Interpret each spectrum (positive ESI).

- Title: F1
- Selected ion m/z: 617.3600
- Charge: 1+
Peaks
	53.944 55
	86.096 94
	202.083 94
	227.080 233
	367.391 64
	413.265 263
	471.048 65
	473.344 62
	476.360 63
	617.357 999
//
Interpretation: Unknown. Observed at 5.2 min.

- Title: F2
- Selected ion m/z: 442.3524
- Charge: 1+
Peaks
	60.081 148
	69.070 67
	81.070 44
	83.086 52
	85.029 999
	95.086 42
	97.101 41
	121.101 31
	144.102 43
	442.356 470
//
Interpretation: Fragments are those of a acylcarnitine. Mass fits CAR 18:1;O, C25H47NO5, as [M+H]+. Observed at 5.2 min.
Peak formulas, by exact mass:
- 442.356 C25H48NO5+ (precursor)
- 144.102 C7H14NO2+
- 97.101 C7H13+
- 95.086 C7H11+
- 85.029 C4H5O2+
- 83.086 C6H11+
- 81.070 C6H9+
- 69.070 C5H9+
- 60.081 C3H10N+

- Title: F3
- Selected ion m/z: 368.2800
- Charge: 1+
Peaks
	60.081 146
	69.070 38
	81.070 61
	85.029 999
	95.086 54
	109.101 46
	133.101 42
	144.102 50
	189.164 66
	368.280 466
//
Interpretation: The ion is C21H38NO4+. Class: Fatty Acyls. Observed at 5.2 min.
Peak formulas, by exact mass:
- 368.280 C21H38NO4+ (precursor)
- 189.164 C14H21+
- 144.102 C7H14NO2+
- 133.101 C10H13+
- 109.101 C8H13+
- 95.086 C7H11+
- 85.029 C4H5O2+
- 81.070 C6H9+
- 60.081 C3H10N+

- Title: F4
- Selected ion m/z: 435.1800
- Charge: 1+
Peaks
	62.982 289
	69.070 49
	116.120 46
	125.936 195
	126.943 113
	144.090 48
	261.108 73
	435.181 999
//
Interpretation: Unknown. Observed at 5.2 min.

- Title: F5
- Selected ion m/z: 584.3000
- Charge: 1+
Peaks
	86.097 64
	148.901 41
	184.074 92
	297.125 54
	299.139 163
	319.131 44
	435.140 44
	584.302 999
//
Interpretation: Unknown. Observed at 5.2 min.

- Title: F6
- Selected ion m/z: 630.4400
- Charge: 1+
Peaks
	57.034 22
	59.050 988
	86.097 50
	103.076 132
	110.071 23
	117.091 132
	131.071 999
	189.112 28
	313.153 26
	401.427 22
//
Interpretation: Ion C30H64NO12+, likely [M+NH4]+ of C30H60O12; structure open. Observed at 5.2 min.
Possible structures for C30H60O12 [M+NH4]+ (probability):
- 0.11 CC(O)COC(C)COC(C)COC(C)COC(C)COC(C)COC(C)COC(C)COC(C)COC(C)C(=O)O (in silico)
- 0.04 CC(O)COC(C)COC(C)COC(C)COC(C)COC(C)COC(C)COC(C)COC(C)COCCC(=O)O
- 0.85 other
Peak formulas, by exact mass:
- 131.071 C6H11O3+
- 117.091 C6H13O2+
- 103.076 C5H11O2+
- 59.050 C3H7O+

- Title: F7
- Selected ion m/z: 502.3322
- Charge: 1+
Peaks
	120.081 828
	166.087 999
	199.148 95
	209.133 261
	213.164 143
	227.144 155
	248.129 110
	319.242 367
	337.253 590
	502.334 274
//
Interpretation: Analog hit: Phe-DCA | CC(CCC(=O)NC(Cc1ccccc1)C(=O)O)C1CCC2C3CCC4CC(O)CCC4(C)C3CC(O)C12C | [M+H-2H2O]+ | delta -2.0157 | -H2. That gives C33H44NO3+. The link is tentative. Observed at 5.3 min.
Peak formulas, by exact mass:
- 502.334 C33H44NO3+ (precursor)
- 337.253 C24H33O+
- 319.242 C24H31+
- 248.129 C14H18NO3+
- 227.144 C16H19O+
- 213.164 C16H21+
- 209.133 C16H17+
- 199.148 C15H19+
- 166.087 C9H12NO2+
- 120.081 C8H10N+

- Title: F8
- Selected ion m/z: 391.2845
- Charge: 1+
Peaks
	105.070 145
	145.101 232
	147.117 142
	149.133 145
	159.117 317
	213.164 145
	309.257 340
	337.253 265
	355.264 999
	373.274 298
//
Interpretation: [M+H]+, C24H38O4, CC(CCC(=O)O)C1CCC2C3CCC4CC(O)CCC4(C)C3CC(=O)C12C, 12-Ketolithocholic acid [level 2]. Compound class: Steroids and steroid derivatives. Observed at 5.3 min.
Peak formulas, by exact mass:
- 373.274 C24H37O3+
- 355.264 C24H35O2+
- 337.253 C24H33O+
- 309.257 C23H33+
- 213.164 C16H21+
- 159.117 C12H15+
- 149.133 C11H17+
- 147.117 C11H15+
- 145.101 C11H13+
- 105.070 C8H9+

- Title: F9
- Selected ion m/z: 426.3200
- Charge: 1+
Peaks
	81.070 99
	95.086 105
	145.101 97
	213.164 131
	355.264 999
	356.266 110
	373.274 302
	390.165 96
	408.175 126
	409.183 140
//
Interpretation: [M+NH4]+ of C24H40O5. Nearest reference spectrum cholic acid, CC(CCC(=O)O)C1CCC2C3C(O)CC4CC(O)CCC4(C)C3CC(O)C12C; the fit is partial, so an isomer is as likely. (Lipids and lipid-like molecules > Steroids and steroid derivatives). Observed at 5.3 min.
Peak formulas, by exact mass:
- 373.274 C24H37O3+
- 355.264 C24H35O2+
- 213.164 C16H21+
- 145.101 C11H13+
- 95.086 C7H11+
- 81.070 C6H9+

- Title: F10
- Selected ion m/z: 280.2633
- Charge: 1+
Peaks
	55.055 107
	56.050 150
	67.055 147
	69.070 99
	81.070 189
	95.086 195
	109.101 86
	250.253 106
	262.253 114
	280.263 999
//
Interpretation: The ion is C18H34NO+. Observed at 5.4 min.
Peak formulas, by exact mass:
- 280.263 C18H34NO+ (precursor)
- 262.253 C18H32N+
- 250.253 C17H32N+
- 109.101 C8H13+
- 95.086 C7H11+
- 81.070 C6H9+
- 69.070 C5H9+
- 67.055 C5H7+
- 56.050 C3H6N+
- 55.055 C4H7+

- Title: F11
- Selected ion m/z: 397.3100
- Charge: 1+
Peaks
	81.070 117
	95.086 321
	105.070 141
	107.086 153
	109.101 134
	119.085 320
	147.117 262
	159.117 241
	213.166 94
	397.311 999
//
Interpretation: The ion is C27H41O2+. Class: Steroids and steroid derivatives. Observed at 5.4 min.
Peak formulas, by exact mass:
- 397.311 C27H41O2+ (precursor)
- 159.117 C12H15+
- 147.117 C11H15+
- 119.085 C9H11+
- 109.101 C8H13+
- 107.086 C8H11+
- 105.070 C8H9+
- 95.086 C7H11+
- 81.070 C6H9+

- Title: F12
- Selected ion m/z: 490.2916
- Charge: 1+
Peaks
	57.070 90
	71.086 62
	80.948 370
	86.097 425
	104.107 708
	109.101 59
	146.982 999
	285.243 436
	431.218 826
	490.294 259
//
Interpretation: C22H46NO7P, [M+Na]+: LPC 14:0 or an isomer (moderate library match). Compound class: lysophosphatidylcholine. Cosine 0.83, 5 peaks. Observed at 5.4 min.
Peak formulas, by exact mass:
- 490.294 C22H46NNaO7P+ (precursor)
- 431.218 C19H37NaO7P+
- 285.243 C17H33O3+
- 146.982 C2H5NaO4P+
- 104.107 C5H14NO+
- 86.097 C5H12N+

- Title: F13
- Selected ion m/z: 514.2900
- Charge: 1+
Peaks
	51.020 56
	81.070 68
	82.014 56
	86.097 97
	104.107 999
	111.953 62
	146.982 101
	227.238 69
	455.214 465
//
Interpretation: [M+Na]+ of LPC 16:2, C24H46NO7P. Observed at 5.5 min.
Peak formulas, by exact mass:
- 146.982 C2H5NaO4P+
- 104.107 C5H14NO+
- 86.097 C5H12N+
- 81.070 C6H9+

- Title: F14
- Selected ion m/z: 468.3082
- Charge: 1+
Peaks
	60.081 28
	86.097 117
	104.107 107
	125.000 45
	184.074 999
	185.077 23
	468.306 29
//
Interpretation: Lipid: LPC 14:0 (C22H46NO7P, [M+H]+). Observed at 5.5 min.
Peak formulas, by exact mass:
- 468.306 C22H47NO7P+ (precursor)
- 184.074 C5H15NO4P+
- 125.000 C2H6O4P+
- 104.107 C5H14NO+
- 86.097 C5H12N+

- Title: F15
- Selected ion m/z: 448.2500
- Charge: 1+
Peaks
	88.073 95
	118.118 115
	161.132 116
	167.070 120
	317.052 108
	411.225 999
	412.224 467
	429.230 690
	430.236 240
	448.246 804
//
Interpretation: Unknown. Observed at 5.5 min.

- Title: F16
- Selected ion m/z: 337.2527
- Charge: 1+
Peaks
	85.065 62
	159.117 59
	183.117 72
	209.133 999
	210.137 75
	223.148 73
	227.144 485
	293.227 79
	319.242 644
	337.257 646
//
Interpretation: Not annotated. Observed at 5.5 min.

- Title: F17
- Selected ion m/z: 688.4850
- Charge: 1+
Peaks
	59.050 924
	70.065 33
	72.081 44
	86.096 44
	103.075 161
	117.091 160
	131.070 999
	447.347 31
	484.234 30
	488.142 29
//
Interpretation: Ion C33H70NO13+, likely [M+NH4]+ of C33H66O13; structure open. Class: Organooxygen compounds. Observed at 5.6 min.
Possible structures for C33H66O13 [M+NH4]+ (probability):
- 0.10 CC(O)COC(C)COC(C)COC(C)COC(C)COC(C)COC(C)COC(C)COC(C)COC(C)COC(C)C(=O)O (in silico)
- 0.08 CC(O)COC(C)COC(C)COC(C)COC(C)COC(C)COC(C)COC(C)COC(C)COC(C)COCCC(=O)O
- 0.82 other
Peak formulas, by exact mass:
- 131.070 C6H11O3+
- 117.091 C6H13O2+
- 103.075 C5H11O2+
- 59.050 C3H7O+

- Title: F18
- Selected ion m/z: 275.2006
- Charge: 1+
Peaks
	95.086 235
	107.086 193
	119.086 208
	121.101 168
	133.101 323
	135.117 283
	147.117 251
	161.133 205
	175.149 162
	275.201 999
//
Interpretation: The ion is C18H27O2+. Observed at 5.6 min.
Peak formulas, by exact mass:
- 275.201 C18H27O2+ (precursor)
- 175.149 C13H19+
- 161.133 C12H17+
- 147.117 C11H15+
- 135.117 C10H15+
- 133.101 C10H13+
- 121.101 C9H13+
- 119.086 C9H11+
- 107.086 C8H11+
- 95.086 C7H11+

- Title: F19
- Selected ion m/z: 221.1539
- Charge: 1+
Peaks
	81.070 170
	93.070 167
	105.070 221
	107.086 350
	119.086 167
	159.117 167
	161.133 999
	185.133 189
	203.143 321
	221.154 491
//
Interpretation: The ion is C14H21O2+. Observed at 5.6 min.
Peak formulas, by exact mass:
- 221.154 C14H21O2+ (precursor)
- 203.143 C14H19O+
- 185.133 C14H17+
- 161.133 C12H17+
- 159.117 C12H15+
- 119.086 C9H11+
- 107.086 C8H11+
- 105.070 C8H9+
- 93.070 C7H9+
- 81.070 C6H9+

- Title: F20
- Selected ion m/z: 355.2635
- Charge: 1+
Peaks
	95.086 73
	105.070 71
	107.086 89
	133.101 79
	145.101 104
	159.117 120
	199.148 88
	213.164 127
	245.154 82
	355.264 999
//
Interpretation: The ion is C24H35O2+. Class: Steroids and steroid derivatives. Observed at 5.6 min.
Peak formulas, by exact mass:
- 355.264 C24H35O2+ (precursor)
- 245.154 C16H21O2+
- 213.164 C16H21+
- 199.148 C15H19+
- 159.117 C12H15+
- 145.101 C11H13+
- 133.101 C10H13+
- 107.086 C8H11+
- 105.070 C8H9+
- 95.086 C7H11+

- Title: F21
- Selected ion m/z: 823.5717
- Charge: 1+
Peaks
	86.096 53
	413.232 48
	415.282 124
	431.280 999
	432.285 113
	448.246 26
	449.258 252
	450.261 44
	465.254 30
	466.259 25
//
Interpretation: Unknown. Observed at 5.6 min.

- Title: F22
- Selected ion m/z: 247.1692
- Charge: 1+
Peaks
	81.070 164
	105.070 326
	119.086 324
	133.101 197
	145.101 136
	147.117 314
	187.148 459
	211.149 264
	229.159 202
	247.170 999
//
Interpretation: The ion is C16H23O2+. Observed at 5.6 min.
Peak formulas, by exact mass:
- 247.170 C16H23O2+ (precursor)
- 229.159 C16H21O+
- 211.149 C16H19+
- 187.148 C14H19+
- 147.117 C11H15+
- 145.101 C11H13+
- 133.101 C10H13+
- 119.086 C9H11+
- 105.070 C8H9+
- 81.070 C6H9+

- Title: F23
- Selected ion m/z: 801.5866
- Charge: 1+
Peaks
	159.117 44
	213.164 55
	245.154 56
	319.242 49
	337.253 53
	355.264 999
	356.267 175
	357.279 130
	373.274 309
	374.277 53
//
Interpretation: No annotation. Observed at 5.6 min.

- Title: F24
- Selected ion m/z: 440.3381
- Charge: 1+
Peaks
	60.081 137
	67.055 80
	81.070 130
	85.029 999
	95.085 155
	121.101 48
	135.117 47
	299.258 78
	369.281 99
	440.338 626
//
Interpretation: acylcarnitine; CAR 18:2;O; C25H45NO5; [M+H]+. Observed at 5.6 min.
Peak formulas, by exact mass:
- 440.338 C25H46NO5+ (precursor)
- 369.281 C25H37O2+
- 299.258 C18H35O3+
- 135.117 C10H15+
- 121.101 C9H13+
- 95.085 C7H11+
- 85.029 C4H5O2+
- 81.070 C6H9+
- 67.055 C5H7+
- 60.081 C3H10N+

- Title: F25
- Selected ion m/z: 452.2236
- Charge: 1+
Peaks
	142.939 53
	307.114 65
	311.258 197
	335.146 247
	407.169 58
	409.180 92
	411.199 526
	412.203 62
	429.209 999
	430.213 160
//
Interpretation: No annotation. Observed at 5.7 min.

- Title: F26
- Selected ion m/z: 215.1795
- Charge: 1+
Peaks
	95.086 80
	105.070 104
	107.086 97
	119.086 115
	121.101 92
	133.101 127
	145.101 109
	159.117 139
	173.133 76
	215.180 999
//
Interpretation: The ion is C16H23+. Observed at 5.7 min.
Peak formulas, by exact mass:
- 215.180 C16H23+ (precursor)
- 173.133 C13H17+
- 159.117 C12H15+
- 145.101 C11H13+
- 133.101 C10H13+
- 121.101 C9H13+
- 119.086 C9H11+
- 107.086 C8H11+
- 105.070 C8H9+
- 95.086 C7H11+

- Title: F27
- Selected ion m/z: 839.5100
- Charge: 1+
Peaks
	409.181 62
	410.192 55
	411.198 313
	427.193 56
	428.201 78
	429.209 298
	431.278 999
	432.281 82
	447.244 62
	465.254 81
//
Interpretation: No annotation. Observed at 5.7 min.

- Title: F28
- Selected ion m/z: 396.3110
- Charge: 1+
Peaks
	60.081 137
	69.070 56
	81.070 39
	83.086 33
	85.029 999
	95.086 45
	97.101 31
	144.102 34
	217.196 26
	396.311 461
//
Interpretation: The ion is C23H42NO4+. Class: Fatty Acyls. Observed at 5.7 min.
Peak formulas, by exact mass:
- 396.311 C23H42NO4+ (precursor)
- 95.086 C7H11+
- 85.029 C4H5O2+
- 69.070 C5H9+
- 60.081 C3H10N+

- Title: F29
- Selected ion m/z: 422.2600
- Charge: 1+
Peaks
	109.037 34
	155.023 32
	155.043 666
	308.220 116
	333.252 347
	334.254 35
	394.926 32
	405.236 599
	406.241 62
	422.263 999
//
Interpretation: No confident match or formula. Observed at 5.7 min.

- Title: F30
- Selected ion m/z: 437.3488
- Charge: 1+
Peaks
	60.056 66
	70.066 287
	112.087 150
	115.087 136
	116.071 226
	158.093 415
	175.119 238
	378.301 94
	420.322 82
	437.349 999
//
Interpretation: Ion C24H45N4O3+, likely [M+H]+ of C24H44N4O3; structure open. Class: Carboxylic acids and derivatives. Observed at 5.8 min.
Peak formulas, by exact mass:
- 437.349 C24H45N4O3+ (precursor)
- 420.322 C24H42N3O3+
- 378.301 C23H40NO3+
- 175.119 C6H15N4O2+
- 158.093 C6H12N3O2+
- 116.071 C5H10NO2+
- 115.087 C5H11N2O+
- 112.087 C5H10N3+
- 70.066 C4H8N+

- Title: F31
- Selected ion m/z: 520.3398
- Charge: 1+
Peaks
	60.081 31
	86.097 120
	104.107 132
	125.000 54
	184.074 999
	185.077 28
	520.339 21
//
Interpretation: Level 3: LPC 18:2 | C26H50NO7P | [M+H]+. Observed at 5.8 min.
Peak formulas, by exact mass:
- 520.339 C26H51NO7P+ (precursor)
- 184.074 C5H15NO4P+
- 125.000 C2H6O4P+
- 104.107 C5H14NO+
- 86.097 C5H12N+

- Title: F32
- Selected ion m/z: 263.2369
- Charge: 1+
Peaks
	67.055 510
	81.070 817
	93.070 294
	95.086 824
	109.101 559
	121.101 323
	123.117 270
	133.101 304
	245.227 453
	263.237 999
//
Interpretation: The ion is C18H31O+. Class: Fatty Acyls. Observed at 5.8 min.
Peak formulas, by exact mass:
- 263.237 C18H31O+ (precursor)
- 245.227 C18H29+
- 133.101 C10H13+
- 123.117 C9H15+
- 121.101 C9H13+
- 109.101 C8H13+
- 95.086 C7H11+
- 93.070 C7H9+
- 81.070 C6H9+
- 67.055 C5H7+

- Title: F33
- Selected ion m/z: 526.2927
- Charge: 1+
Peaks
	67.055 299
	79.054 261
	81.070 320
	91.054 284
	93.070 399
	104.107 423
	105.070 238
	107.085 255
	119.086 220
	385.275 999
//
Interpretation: lysophosphatidylethanolamine; LPE 22:6; C27H44NO7P; [M+H]+. Observed at 5.8 min.
Peak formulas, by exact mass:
- 385.275 C25H37O3+
- 119.086 C9H11+
- 107.085 C8H11+
- 105.070 C8H9+
- 93.070 C7H9+
- 91.054 C7H7+
- 81.070 C6H9+
- 79.054 C6H7+
- 67.055 C5H7+

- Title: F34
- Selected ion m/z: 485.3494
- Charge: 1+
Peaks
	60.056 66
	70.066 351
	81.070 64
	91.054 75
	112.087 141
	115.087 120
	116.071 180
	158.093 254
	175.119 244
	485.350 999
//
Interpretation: [M+H]+ of FA 22:6 amide of arginine, C28H44N4O3; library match, given at the level the spectrum supports. Class: N-acyl amide. Observed at 5.8 min.
Peak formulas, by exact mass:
- 485.350 C28H45N4O3+ (precursor)
- 175.119 C6H15N4O2+
- 158.093 C6H12N3O2+
- 116.071 C5H10NO2+
- 115.087 C5H11N2O+
- 112.087 C5H10N3+
- 91.054 C7H7+
- 81.070 C6H9+
- 70.066 C4H8N+

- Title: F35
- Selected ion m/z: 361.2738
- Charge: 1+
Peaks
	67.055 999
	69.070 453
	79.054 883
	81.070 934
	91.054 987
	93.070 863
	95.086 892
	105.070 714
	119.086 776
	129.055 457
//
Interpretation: The ion is C23H37O3+. Observed at 5.9 min.
Peak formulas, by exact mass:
- 129.055 C6H9O3+
- 119.086 C9H11+
- 105.070 C8H9+
- 95.086 C7H11+
- 93.070 C7H9+
- 91.054 C7H7+
- 81.070 C6H9+
- 79.054 C6H7+
- 69.070 C5H9+
- 67.055 C5H7+

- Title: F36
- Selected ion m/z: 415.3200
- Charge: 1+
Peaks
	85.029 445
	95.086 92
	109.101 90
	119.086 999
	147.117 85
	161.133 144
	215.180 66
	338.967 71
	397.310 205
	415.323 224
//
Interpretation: The ion is C27H43O3+. Observed at 5.9 min.
Peak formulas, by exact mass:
- 415.323 C27H43O3+ (precursor)
- 397.310 C27H41O2+
- 215.180 C16H23+
- 161.133 C12H17+
- 147.117 C11H15+
- 119.086 C9H11+
- 109.101 C8H13+
- 95.086 C7H11+
- 85.029 C4H5O2+

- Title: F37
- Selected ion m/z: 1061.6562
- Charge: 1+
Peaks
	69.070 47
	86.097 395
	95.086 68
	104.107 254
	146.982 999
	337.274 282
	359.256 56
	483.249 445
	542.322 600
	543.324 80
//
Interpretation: The ion is C52H100N2NaO14P2+. Class: Glycerophospholipids. Observed at 5.9 min.
Peak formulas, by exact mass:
- 359.256 C21H36NaO3+
- 146.982 C2H5NaO4P+
- 104.107 C5H14NO+
- 95.086 C7H11+
- 86.097 C5H12N+
- 69.070 C5H9+

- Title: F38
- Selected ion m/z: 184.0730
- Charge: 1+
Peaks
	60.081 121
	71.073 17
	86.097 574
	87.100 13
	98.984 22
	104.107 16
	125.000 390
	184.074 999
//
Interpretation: The ion is C5H15NO4P+. Observed at 5.9 min.
Peak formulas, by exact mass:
- 184.074 C5H15NO4P+ (precursor)
- 125.000 C2H6O4P+
- 86.097 C5H12N+
- 60.081 C3H10N+

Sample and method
Species: Mus musculus
Acquired on: Q Exactive
Extract: methanol-water (1:1)
Method: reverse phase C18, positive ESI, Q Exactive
Dataset: ABX 3D Mouse Plates 1-16
Repository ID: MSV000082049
